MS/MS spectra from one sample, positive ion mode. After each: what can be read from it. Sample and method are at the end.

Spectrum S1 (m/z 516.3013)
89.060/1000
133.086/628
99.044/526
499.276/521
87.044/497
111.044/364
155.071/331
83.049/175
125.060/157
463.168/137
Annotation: C22H46NO12+; most likely C22H42O12 as [M+NH4]+. No structure assigned. Confidence 0.97. Elutes at 4.1 min.
Peak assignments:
  83.049: C5H7O+
  87.044: C4H7O2+
  89.060: C4H9O2+
  99.044: C5H7O2+
  111.044: C6H7O2+
  125.060: C7H9O2+
  133.086: C6H13O3+
  155.071: C8H11O3+
  499.276: C22H43O12+ loss of NH3
Structure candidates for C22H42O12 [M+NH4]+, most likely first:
  27% OCCOCCOCCOCCOC1COC2C(OCCOCCOCCOCCO)COC12
  73% not listed

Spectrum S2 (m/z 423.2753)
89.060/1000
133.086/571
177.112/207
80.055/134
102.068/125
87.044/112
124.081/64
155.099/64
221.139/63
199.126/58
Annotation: No confident match or formula. Elutes at 5.2 min.

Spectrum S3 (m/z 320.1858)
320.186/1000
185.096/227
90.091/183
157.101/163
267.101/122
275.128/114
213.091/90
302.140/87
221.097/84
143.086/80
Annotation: The ion is C18H26NO4+. Confidence 0.99. Elutes at 5.7 min.
Peak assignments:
  90.091: C4H12NO+
  143.086: C11H11+
  157.101: C12H13+
  185.096: C13H13O+
  275.128: C16H19O4+ loss of C2H7N
  320.186: precursor

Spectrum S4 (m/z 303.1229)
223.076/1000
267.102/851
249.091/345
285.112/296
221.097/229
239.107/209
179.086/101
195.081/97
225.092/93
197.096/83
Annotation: The ion is C17H19O5+. Confidence 1.00. Elutes at 6.3 min.
Peak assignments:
  179.086: C14H11+
  195.081: C14H11O+
  197.096: C14H13O+
  221.097: C16H13O+ loss of CH6O4
  223.076: C15H11O2+ loss of C2H8O3
  225.092: C15H13O2+ loss of C2H6O3
  239.107: C16H15O2+ loss of CH2O2 + H2O
  249.091: C17H13O2+ loss of 3 H2O
  267.102: C17H15O3+ loss of 2 H2O
  285.112: C17H17O4+ loss of H2O

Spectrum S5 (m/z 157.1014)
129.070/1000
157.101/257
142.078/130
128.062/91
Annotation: The ion is C12H13+. Confidence 1.00. Elutes at 6.7 min.
Peak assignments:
  129.070: C10H9+ loss of C2H4
  142.078: C11H10+•
  157.101: precursor

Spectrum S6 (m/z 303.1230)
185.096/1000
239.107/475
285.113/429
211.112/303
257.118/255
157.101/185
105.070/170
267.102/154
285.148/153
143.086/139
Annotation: The ion is C17H19O5+. Confidence 0.99. Elutes at 7.0 min.
Peak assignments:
  105.070: C8H9+
  143.086: C11H11+
  157.101: C12H13+
  185.096: C13H13O+
  211.112: C15H15O+ loss of C2H4O4
  239.107: C16H15O2+ loss of CH2O2 + H2O
  257.118: C16H17O3+ loss of CH2O2
  267.102: C17H15O3+ loss of 2 H2O
  285.113: C17H17O4+ loss of H2O

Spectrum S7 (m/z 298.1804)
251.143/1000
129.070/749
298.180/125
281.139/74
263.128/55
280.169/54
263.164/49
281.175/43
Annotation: The ion is C19H24NO2+. Confidence 1.00. Elutes at 7.1 min.
Peak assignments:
  129.070: C10H9+
  251.143: C18H19O+ loss of CH5NO
  280.169: C19H22NO+ loss of H2O
  298.180: precursor

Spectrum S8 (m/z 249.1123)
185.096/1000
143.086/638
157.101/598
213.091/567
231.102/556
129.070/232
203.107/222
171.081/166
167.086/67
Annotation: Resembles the [M+H]+ spectrum of Lactucin (C=C1C(=O)OC2C3C(CO)=CC(=O)C3=C(C)CC(O)C12, m/z 277.1071); the precursor differs by -CO. Ion C14H17O4+, neutral C14H16O4. Treat the relationship as a lead only. Elutes at 7.3 min.
Peak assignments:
  129.070: C10H9+
  143.086: C11H11+
  157.101: C12H13+ loss of C2H4O4
  167.086: C13H11+ loss of CH6O4
  171.081: C12H11O+ loss of C2H6O3
  185.096: C13H13O+ loss of CH2O2 + H2O
  203.107: C13H15O2+ loss of CH2O2
  213.091: C14H13O2+ loss of 2 H2O
  231.102: C14H15O3+ loss of H2O

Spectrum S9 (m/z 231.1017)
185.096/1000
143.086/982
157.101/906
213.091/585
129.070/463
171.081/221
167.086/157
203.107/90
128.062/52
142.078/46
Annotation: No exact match. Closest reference: 8,9-epoxy-14-oxo-germacra-1,10E,4,5Z,7,11-trienolide, C=C1C(=O)OC2C=C(C)CCC=C(C=O)C3OC3C12 ([M+H]+ 261.1121), shifted by -30.0106 (-CH2O). So [M+H]+ of C14H14O3. Treat the relationship as a lead only. May be an in-source fragment of S8. Elutes at 7.3 min.
Peak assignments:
  129.070: C10H9+
  143.086: C11H11+ loss of C3H4O3
  157.101: C12H13+ loss of C2H2O3
  167.086: C13H11+ loss of CH2O2 + H2O
  185.096: C13H13O+ loss of CH2O2
  203.107: C13H15O2+ loss of CO
  213.091: C14H13O2+ loss of H2O

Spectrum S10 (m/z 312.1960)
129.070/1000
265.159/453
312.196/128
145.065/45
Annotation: The ion is C20H26NO2+. Confidence 1.00. Elutes at 7.5 min.
Peak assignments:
  129.070: C10H9+
  145.065: C10H9O+
  265.159: C19H21O+ loss of CH5NO
  312.196: precursor

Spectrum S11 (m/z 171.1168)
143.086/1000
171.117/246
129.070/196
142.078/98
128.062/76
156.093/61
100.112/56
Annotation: The ion is C13H15+. Confidence 0.99. Elutes at 7.6 min.
Peak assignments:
  129.070: C10H9+ loss of C3H6
  143.086: C11H11+ loss of C2H4
  171.117: precursor

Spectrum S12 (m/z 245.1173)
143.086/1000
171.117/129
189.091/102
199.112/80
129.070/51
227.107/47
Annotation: The ion is C15H17O3+. Confidence 1.00. Elutes at 7.6 min.
Peak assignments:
  129.070: C10H9+
  143.086: C11H11+
  171.117: C13H15+ loss of C2H2O3
  189.091: C12H13O2+ loss of C3H4O
  199.112: C14H15O+ loss of CH2O2
  227.107: C15H15O2+ loss of H2O

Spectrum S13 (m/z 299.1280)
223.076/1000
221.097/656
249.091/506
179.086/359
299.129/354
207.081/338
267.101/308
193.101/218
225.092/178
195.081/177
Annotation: The ion is C18H19O4+. Confidence 1.00. Elutes at 7.7 min.
Peak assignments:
  179.086: C14H11+
  193.101: C15H13+
  195.081: C14H11O+
  207.081: C15H11O+ loss of C3H8O3
  221.097: C16H13O+ loss of C2H6O3
  223.076: C15H11O2+ loss of C3H8O2
  225.092: C15H13O2+ loss of C3H6O2
  249.091: C17H13O2+ loss of CH6O2
  299.129: precursor

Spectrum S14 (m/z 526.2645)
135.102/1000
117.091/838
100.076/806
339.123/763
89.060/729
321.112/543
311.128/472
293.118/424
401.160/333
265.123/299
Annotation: The ion is C26H40NO10+. Confidence 0.91. Elutes at 7.7 min.
Peak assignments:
  89.060: C4H9O2+
  117.091: C6H13O2+
  135.102: C6H15O3+
  265.123: C18H17O2+

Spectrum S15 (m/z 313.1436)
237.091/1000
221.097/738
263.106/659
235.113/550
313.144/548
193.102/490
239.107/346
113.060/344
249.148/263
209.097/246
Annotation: The ion is C19H21O4+. Confidence 1.00. Elutes at 7.8 min.
Peak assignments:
  113.060: C6H9O2+
  193.102: C15H13+
  209.097: C15H13O+
  221.097: C16H13O+ loss of C3H8O3
  235.113: C17H15O+ loss of C2H6O3
  237.091: C16H13O2+ loss of C3H8O2
  239.107: C16H15O2+ loss of C3H6O2
  263.106: C18H15O2+ loss of CH6O2
  313.144: precursor

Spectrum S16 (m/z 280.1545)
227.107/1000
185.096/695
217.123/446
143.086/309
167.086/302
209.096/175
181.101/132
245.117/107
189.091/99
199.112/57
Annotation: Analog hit: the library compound | C=C1C(=O)OC2C1CCC(C)C1(CCC(=O)O1)C2(C)O | [M+NH4]+ | delta -18.0106 | -H2O. That gives C15H22NO4+. Treat the relationship as a lead only. Elutes at 7.9 min.
Peak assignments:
  143.086: C11H11+
  167.086: C13H11+
  181.101: C14H13+ loss of CH9NO4
  185.096: C13H13O+ loss of C2H9NO3
  189.091: C12H13O2+ loss of C3H9NO2
  199.112: C14H15O+ loss of CH7NO3
  209.096: C15H13O+ loss of H9NO3
  217.123: C14H17O2+ loss of CH5NO2
  227.107: C15H15O2+ loss of 2 H2O + NH3
  245.117: C15H17O3+ loss of H2O + NH3

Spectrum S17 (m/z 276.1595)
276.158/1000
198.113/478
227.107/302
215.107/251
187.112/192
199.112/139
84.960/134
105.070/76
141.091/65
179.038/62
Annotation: Unassigned. Elutes at 7.9 min.

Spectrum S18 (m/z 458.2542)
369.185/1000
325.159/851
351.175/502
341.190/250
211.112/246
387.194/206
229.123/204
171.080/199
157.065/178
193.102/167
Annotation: C26H36NO6+; most likely C26H32O6 as [M+NH4]+. No structure assigned. Confidence 0.95. Elutes at 8.3 min.
Peak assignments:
  157.065: C11H9O+
  171.080: C12H11O+
  193.102: C15H13+
  211.112: C15H15O+
  229.123: C15H17O2+
  325.159: C24H21O+
  341.190: C25H25O+
  369.185: C26H25O2+ loss of H11NO4

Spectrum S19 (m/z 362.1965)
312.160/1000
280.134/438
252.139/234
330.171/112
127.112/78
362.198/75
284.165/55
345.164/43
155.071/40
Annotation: C20H28NO5+; most likely C20H27NO5 as [M+H]+. No structure assigned. Confidence 0.99. Elutes at 8.3 min.
Peak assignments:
  127.112: C8H15O+
  155.071: C8H11O3+
  252.139: C17H18NO+
  280.134: C18H18NO2+ loss of C2H10O3
  284.165: C18H22NO2+ loss of C2H6O3
  312.160: C19H22NO3+ loss of CH6O2
  330.171: C19H24NO4+ loss of CH4O
  362.198: precursor

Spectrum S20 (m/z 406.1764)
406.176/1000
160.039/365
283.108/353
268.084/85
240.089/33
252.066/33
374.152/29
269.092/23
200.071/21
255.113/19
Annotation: C23H24N3O4+; most likely C23H23N3O4 as [M+H]+. No structure assigned. Confidence 0.88. Elutes at 8.4 min.
Peak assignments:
  160.039: C9H6NO2+
  200.071: C12H10NO2+
  252.066: C15H10NO3+
  255.113: C15H15N2O2+
  268.084: C15H12N2O3+•
  269.092: C15H13N2O3+
  283.108: C16H15N2O3+
  406.176: precursor

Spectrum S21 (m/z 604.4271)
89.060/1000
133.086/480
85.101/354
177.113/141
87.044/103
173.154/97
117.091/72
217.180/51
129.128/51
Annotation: C28H62NO12+; most likely C28H58O12 as [M+NH4]+. No structure assigned. Class: Organooxygen compounds. Confidence 0.97. Elutes at 8.5 min.
Peak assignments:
  85.101: C6H13+
  87.044: C4H7O2+
  89.060: C4H9O2+
  117.091: C6H13O2+
  129.128: C8H17O+
  133.086: C6H13O3+
  173.154: C10H21O2+
  177.113: C8H17O4+
  217.180: C12H25O3+
Structure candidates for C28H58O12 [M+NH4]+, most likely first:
  49% CCCCCCOCCOCCOCCOCCOCCOCCOCCOCCOCCOCCOCCO
  4% CCC(C)CCOCCOCCOCCOCCOCCOCCOCCOCCOCCOCCOCCO (in silico)
  47% not listed

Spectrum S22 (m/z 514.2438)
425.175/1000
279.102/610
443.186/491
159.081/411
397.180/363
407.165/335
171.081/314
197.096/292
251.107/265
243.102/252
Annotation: C28H36NO8+; most likely C28H32O8 as [M+NH4]+. No structure assigned. Confidence 0.95. Elutes at 8.5 min.
Peak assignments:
  159.081: C11H11O+
  171.081: C12H11O+
  197.096: C14H13O+
  243.102: C15H15O3+
  251.107: C17H15O2+
  279.102: C18H15O3+
  397.180: C27H25O3+
  425.175: C28H25O4+ loss of H11NO4
  443.186: C28H27O5+ loss of H9NO3

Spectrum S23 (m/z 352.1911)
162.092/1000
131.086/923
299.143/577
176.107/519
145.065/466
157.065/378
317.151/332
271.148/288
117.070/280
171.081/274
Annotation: The ion is C22H26NO3+. Confidence 0.98. Elutes at 8.8 min.
Peak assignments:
  117.070: C9H9+
  131.086: C10H11+
  145.065: C10H9O+
  157.065: C11H9O+
  162.092: C10H12NO+
  171.081: C12H11O+
  176.107: C11H14NO+
  271.148: C21H19+ loss of CH7NO3
  299.143: C22H19O+ loss of 2 H2O + NH3

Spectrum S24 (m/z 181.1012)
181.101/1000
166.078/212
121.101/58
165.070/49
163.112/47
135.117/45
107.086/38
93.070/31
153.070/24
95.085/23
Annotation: The ion is C14H13+. Confidence 0.97. Elutes at 8.8 min.
Peak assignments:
  93.070: C7H9+ loss of C7H4
  153.070: C12H9+ loss of C2H4
  165.070: C13H9+ loss of CH4
  166.078: C13H10+•
  181.101: precursor

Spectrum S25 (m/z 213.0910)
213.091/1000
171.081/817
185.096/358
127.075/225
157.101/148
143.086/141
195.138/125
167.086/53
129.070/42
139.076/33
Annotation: The ion is C14H13O2+. Confidence 1.00. Elutes at 8.9 min.
Peak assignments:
  129.070: C10H9+ loss of C4H4O2
  143.086: C11H11+ loss of C3H2O2
  157.101: C12H13+ loss of C2O2
  167.086: C13H11+ loss of CH2O2
  171.081: C12H11O+ loss of C2H2O
  185.096: C13H13O+ loss of CO
  213.091: precursor

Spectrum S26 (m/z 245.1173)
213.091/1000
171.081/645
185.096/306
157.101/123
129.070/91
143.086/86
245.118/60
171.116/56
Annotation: The ion is C15H17O3+. Confidence 1.00. Elutes at 9.0 min.
Peak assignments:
  129.070: C10H9+
  143.086: C11H11+
  157.101: C12H13+ loss of C3H4O3
  171.081: C12H11O+ loss of C3H6O2
  171.116: C13H15+ loss of C2H2O3
  185.096: C13H13O+ loss of C2H4O2
  213.091: C14H13O2+ loss of CH4O
  245.118: precursor

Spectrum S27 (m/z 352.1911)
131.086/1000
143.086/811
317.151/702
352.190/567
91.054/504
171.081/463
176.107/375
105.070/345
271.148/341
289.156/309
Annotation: The ion is C22H26NO3+. Confidence 0.98. Elutes at 9.2 min.
Peak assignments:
  91.054: C7H7+
  105.070: C8H9+
  131.086: C10H11+
  143.086: C11H11+
  171.081: C12H11O+
  176.107: C11H14NO+
  271.148: C21H19+ loss of CH7NO3
  352.190: precursor

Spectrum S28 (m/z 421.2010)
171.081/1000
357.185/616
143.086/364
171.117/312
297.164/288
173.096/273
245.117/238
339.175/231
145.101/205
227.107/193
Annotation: The ion is C26H29O5+. Confidence 1.00. Elutes at 9.3 min.
Peak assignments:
  143.086: C11H11+
  145.101: C11H13+
  171.081: C12H11O+
  171.117: C13H15+
  173.096: C12H13O+
  227.107: C15H15O2+
  245.117: C15H17O3+
  297.164: C23H21+
  339.175: C25H23O+ loss of CH6O4
  357.185: C25H25O2+ loss of CH2O2 + H2O

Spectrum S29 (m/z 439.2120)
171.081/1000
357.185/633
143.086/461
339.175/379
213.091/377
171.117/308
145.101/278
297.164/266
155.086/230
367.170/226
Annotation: C26H31O6+; most likely C26H30O6 as [M+H]+. No structure assigned. Confidence 0.93. Elutes at 9.3 min.
Peak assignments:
  143.086: C11H11+
  145.101: C11H13+
  155.086: C12H11+
  171.081: C12H11O+
  171.117: C13H15+
  213.091: C14H13O2+
  297.164: C23H21+
  339.175: C25H23O+
  357.185: C25H25O2+ loss of CH6O4
  367.170: C26H23O2+ loss of H8O4

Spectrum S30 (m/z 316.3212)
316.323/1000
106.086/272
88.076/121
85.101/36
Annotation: No confident match or formula. Elutes at 9.6 min.

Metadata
Source given for the study: environmental samples
MS platform: Q Exactive
Study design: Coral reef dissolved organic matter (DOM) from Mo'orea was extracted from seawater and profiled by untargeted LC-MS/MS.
Material: seawater DOM (PPL extract)
Setting: coral reef, Mo'orea
Method: Q Exactive LC-MS/MS, PPL extract
Data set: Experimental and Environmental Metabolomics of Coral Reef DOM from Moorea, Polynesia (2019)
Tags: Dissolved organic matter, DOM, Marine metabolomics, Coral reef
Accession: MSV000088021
